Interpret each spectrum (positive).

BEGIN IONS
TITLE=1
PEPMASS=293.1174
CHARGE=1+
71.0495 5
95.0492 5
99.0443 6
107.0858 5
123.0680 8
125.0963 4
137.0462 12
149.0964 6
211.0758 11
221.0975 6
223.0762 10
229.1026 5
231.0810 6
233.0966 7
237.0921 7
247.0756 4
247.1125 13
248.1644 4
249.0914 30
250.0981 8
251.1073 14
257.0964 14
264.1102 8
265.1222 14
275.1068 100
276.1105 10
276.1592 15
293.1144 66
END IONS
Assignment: Unassigned. Retention time: 3.2 min.

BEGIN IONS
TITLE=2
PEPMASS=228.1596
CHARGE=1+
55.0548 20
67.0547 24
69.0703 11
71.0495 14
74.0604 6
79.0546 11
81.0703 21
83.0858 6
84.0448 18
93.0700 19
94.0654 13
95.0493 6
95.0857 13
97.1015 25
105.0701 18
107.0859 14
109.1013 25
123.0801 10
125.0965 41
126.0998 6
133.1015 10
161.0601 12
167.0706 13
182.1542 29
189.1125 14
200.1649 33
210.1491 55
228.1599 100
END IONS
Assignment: Composition C12H22NO3+; not identified further. Estimated probability 0.98. Retention time: 3.8 min.
Peaks:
- 55.0548 = C4H7+
- 67.0547 = C5H7+
- 69.0703 = C5H9+
- 71.0495 = C4H7O+
- 74.0604 = C3H8NO+
- 79.0546 = C6H7+
- 81.0703 = C6H9+
- 83.0858 = C6H11+
- 84.0448 = C4H6NO+
- 93.0700 = C7H9+
- 94.0654 = C6H8N+
- 95.0493 = C6H7O+
- 95.0857 = C7H11+
- 97.1015 = C7H13+
- 105.0701 = C8H9+
- 107.0859 = C8H11+
- 109.1013 = C8H13+
- 123.0801 = C8H11O+
- 125.0965 = C8H13O+
- 133.1015 = C10H13+ loss of C2H9NO3
- 182.1542 = C11H20NO+ loss of CH2O2
- 200.1649 = C11H22NO2+ loss of CO
- 210.1491 = C12H20NO2+ loss of H2O
- 228.1599 = precursor

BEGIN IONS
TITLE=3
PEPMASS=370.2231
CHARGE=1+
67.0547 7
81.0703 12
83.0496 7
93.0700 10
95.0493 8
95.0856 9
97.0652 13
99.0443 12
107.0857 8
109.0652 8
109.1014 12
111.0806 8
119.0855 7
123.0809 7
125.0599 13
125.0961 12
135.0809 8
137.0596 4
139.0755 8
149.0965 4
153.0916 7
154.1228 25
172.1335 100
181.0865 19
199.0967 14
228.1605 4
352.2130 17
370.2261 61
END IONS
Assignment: Not annotated. Retention time: 3.7 min.

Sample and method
Organism: Homo sapiens
Acquired on: Q Exactive
Method: C18 RP-UHPLC Q Exactive positive
Extract: 100% water
Swab type: S3
Material: feces
Dataset: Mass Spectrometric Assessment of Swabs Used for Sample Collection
Keywords: Swab, metabolomics, GNPS, feces
